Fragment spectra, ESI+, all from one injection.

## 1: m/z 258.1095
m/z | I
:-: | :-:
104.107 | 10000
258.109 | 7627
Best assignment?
Neutral formula C8H20NO6P ([M+H]+); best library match Glycero-3-phosphocholine, SMILES O(CC(O)CO)P(=O)([O-])OCC[N+](C)(C)C.
Peak assignments: 104.107: C5H14NO+ choline | 258.109: C8H21NO6P+ precursor

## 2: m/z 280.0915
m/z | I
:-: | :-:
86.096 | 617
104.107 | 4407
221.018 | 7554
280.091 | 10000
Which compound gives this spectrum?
C8H20NO6P, seen as [M+Na]+; assigned to Glycero-3-phosphocholine, C[N+](C)(C)CCOP(=O)([O-])OCC(O)CO.
Chance of each structure for C8H20NO6P [M+Na]+: Glycero-3-phosphocholine, C[N+](C)(C)CCOP(=O)([O-])OCC(O)CO 98% | other 2%
Peak assignments: 86.096: C5H12N+ | 104.107: C5H14NO+ choline | 221.018: C5H11NaO6P+ (*CCOP(=O)([O-])OCC(O)CO) | 280.091: C8H20NNaO6P+ precursor

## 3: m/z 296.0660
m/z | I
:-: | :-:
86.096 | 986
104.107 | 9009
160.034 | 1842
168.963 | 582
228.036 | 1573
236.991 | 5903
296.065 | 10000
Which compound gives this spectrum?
C8H20NO6P, seen as [M+K]+; assigned to Glycero-3-phosphocholine, C[N+](C)(C)CCOP(=O)([O-])OCC(O)CO.
Chance of each structure for C8H20NO6P [M+K]+: Glycero-3-phosphocholine, C[N+](C)(C)CCOP(=O)([O-])OCC(O)CO 92% | other 8%
Peak assignments: 86.096: C5H12N+ | 104.107: C5H14NO+ choline | 236.991: C5H11KO6P+ (*CCOP(=O)([O-])OCC(O)CO) | 296.065: C8H20KNO6P+ precursor

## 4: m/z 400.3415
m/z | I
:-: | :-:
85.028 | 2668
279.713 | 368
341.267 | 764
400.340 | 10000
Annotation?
Composition C23H46NO4+; not identified further.
Peak assignments: 85.028: C4H5O2+ | 341.267: C20H37O4+ | 400.340: C23H46NO4+ precursor

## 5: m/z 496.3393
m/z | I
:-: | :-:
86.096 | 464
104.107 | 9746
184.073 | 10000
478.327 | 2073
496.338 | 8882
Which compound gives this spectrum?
Lipid: LPC 16:0 (C24H50NO7P, [M+H]+).
Peak assignments: 86.096: C5H12N+ | 104.107: C5H14NO+ | 184.073: C5H15NO4P+ | 478.327: C24H49NO6P+ | 496.338: C24H51NO7P+ precursor

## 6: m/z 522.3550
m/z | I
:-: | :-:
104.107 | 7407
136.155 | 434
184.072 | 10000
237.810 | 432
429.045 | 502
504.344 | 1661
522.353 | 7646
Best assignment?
LPC 18:1, C26H52NO7P, [M+H]+; lysophosphatidylcholine by its class-specific fragments.
Peak assignments: 104.107: C5H14NO+ | 184.072: C5H15NO4P+ | 504.344: C26H51NO6P+ | 522.353: C26H53NO7P+ precursor

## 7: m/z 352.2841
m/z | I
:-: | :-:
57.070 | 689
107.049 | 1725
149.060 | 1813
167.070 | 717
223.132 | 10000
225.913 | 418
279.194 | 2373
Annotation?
Ion C21H38NO3+, likely [M+NH4]+ of C21H34O3; structure open.
Chance of each structure for C21H34O3 [M+NH4]+: butyl 3-(3,5-ditert-butyl-4-hydroxyphenyl)propanoate, CCCCOC(=O)CCc1cc(C(C)(C)C)c(O)c(C(C)(C)C)c1 36% | CC(C)COC(=O)CCc1cc(C(C)(C)C)c(O)c(C(C)(C)C)c1 4% | other 60%
Peak assignments: 57.070: C4H9+ | 107.049: C7H7O+ | 149.060: C9H9O2+ | 167.070: C9H11O3+ | 223.132: C13H19O3+ | 279.194: C17H27O3+

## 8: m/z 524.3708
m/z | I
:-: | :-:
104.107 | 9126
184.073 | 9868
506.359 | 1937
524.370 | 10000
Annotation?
lysophosphatidylcholine; LPC 18:0; C26H54NO7P; [M+H]+.
Peak assignments: 104.107: C5H14NO+ | 184.073: C5H15NO4P+ | 506.359: C26H53NO6P+ | 524.370: C26H55NO7P+ precursor

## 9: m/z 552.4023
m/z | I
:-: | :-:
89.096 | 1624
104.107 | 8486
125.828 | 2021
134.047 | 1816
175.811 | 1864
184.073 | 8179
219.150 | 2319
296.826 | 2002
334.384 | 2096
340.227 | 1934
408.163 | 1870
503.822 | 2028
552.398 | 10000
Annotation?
Level 3: LPC 20:0 | C28H58NO7P | [M+H]+.
Peak assignments: 89.096: C5H13O+ | 104.107: C5H14NO+ | 184.073: C5H15NO4P+ | 552.398: C28H59NO7P+ precursor

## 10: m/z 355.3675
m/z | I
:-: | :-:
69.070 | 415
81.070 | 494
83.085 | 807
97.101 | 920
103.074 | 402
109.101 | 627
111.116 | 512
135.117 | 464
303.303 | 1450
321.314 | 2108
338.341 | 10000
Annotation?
Tentative composition C22H47N2O+.
Peak assignments: 69.070: C5H9+ | 81.070: C6H9+ | 83.085: C6H11+ | 97.101: C7H13+ | 109.101: C8H13+ | 111.116: C8H15+ | 135.117: C10H15+ | 338.341: C22H44NO+

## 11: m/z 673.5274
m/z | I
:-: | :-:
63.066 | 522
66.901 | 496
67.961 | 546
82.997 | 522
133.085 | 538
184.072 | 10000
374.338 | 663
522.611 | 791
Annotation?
[M+H]+ of SM 32:2;O2, C37H73N2O6P (rule-based lipid annotation).
Peak assignments: 184.072: C5H15NO4P+

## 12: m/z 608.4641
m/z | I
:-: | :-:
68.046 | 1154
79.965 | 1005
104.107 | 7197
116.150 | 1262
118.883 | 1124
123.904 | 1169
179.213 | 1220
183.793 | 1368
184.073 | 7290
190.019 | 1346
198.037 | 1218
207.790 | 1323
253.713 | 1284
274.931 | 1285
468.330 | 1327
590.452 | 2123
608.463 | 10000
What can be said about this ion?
Level 3: LPC 24:0 | C32H66NO7P | [M+H]+.
Peak assignments: 104.107: C5H14NO+ | 184.073: C5H15NO4P+ | 590.452: C32H65NO6P+ | 608.463: C32H67NO7P+ precursor

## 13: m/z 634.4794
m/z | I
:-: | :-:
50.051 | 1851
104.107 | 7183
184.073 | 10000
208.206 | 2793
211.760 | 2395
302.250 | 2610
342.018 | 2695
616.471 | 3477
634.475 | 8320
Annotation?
Ion C34H69NO7P+, likely [M+H]+ of C34H68NO7P; structure open. Class: Glycerophospholipids.
Peak assignments: 104.107: C5H14NO+ | 184.073: C5H15NO4P+ | 208.206: C14H26N+ | 616.471: C34H67NO6P+ | 634.475: C34H69NO7P+ precursor

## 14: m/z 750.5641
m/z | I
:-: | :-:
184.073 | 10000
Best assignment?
Composition C40H81NO9P+; not identified further.
Chance of each structure for C40H81NO9P [M]+: CCCCCCCCCCCCCCCC(=O)OC(C(=O)CCCCCCCCCCCCCCC)C(COP(=O)(O)OCC[N+](C)(C)C)OO 17% | other 83%
Peak assignments: 184.073: C5H15NO4P+

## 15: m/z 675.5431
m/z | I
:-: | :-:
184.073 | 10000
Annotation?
Fragments are those of a sphingomyelin. Mass fits SM 32:1;O2, C37H75N2O6P, as [M+H]+.
Peak assignments: 184.073: C5H15NO4P+

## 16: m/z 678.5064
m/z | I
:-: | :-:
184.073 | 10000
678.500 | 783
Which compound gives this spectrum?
phosphatidylcholine; PC 28:0; C36H72NO8P; [M+H]+. Sum composition; the individual chains are not resolved.
Peak assignments: 184.073: C5H15NO4P+ | 678.500: C36H73NO8P+ precursor

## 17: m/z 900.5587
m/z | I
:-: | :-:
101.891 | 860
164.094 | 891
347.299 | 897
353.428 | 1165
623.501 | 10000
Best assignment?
PI 38:6, C47H79O13P, [M+NH4]+; phosphatidylinositol by its class-specific fragments.

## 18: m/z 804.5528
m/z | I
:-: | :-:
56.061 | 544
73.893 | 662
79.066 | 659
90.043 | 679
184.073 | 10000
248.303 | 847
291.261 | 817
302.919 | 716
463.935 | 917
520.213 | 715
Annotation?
Lipid: PC 38:7 (C46H78NO8P, [M+H]+).
Peak assignments: 184.073: C5H15NO4P+

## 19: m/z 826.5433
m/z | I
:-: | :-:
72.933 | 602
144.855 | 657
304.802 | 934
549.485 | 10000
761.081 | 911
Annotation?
phosphatidylinositol; PI 32:1; C41H77O13P; [M+NH4]+.
Peak assignments: 549.485: C35H65O4+

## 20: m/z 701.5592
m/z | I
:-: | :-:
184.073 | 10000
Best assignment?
SM 34:2;O2, C39H77N2O6P, [M+H]+; sphingomyelin by its class-specific fragments.
Peak assignments: 184.073: C5H15NO4P+

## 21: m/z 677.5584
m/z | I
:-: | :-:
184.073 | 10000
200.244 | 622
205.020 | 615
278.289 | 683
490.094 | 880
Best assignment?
Lipid: SM 32:0;O2 (C37H77N2O6P, [M+H]+).
Peak assignments: 184.073: C5H15NO4P+

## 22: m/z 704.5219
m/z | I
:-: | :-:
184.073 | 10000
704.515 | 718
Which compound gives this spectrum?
[M+H]+ of PC 30:1, C38H74NO8P (rule-based lipid annotation).
Peak assignments: 184.073: C5H15NO4P+ | 704.515: C38H75NO8P+ precursor

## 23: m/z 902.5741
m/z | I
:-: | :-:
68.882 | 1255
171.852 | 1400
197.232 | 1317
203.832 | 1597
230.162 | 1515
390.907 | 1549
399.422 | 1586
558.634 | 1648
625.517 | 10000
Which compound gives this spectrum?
Lipid: PI 38:5 (C47H81O13P, [M+NH4]+).

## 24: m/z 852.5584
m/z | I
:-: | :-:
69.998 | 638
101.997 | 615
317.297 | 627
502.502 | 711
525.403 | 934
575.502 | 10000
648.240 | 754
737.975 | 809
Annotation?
Fragments are those of a phosphatidylinositol. Mass fits PI 34:2, C43H79O13P, as [M+NH4]+.
Peak assignments: 525.403: C31H58O4P+ | 575.502: C37H67O4+

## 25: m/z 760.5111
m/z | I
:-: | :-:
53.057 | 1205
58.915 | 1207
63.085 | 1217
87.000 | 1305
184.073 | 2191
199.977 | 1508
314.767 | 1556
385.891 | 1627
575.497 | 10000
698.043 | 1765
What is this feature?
PS 34:2, C40H74NO10P, [M+H]+; phosphatidylserine by its class-specific fragments.

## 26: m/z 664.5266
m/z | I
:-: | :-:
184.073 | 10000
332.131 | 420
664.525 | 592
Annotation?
ether phosphatidylcholine; PC O-28:0; C36H74NO7P; [M+H]+.
Peak assignments: 184.073: C5H15NO4P+ | 664.525: C36H75NO7P+ precursor

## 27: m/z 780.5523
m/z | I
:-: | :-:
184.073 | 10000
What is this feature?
Fragments are those of a phosphatidylcholine. Mass fits PC 36:5, C44H78NO8P, as [M+H]+.
Peak assignments: 184.073: C5H15NO4P+

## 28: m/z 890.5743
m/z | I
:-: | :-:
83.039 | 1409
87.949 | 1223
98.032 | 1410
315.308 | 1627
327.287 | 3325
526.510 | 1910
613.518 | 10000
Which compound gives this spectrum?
PI 37:4, C46H81O13P, [M+NH4]+; phosphatidylinositol by its class-specific fragments.
Peak assignments: 327.287: C20H39O3+ | 613.518: C40H69O4+

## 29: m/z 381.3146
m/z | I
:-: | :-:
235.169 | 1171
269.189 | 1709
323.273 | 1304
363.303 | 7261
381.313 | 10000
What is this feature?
Composition C27H41O+; not identified further.
Peak assignments: 269.189: C19H25O+ | 323.273: C24H35+ | 363.303: C27H39+ | 381.313: C27H41O+ precursor

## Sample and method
Sample origin: Homo sapiens
Acquired on: Thermo Q Exactive Orbitrap
Strain: CWR22res
Material: prostate cancer cells
Extract: butanol-methanol 1:1
Genotype: empty vector control
Run details: chromatography: Reversed phase; Acquity CSH C18 (100 x 2.1mm, 1.7um); condition: CWR22res_EV
Study: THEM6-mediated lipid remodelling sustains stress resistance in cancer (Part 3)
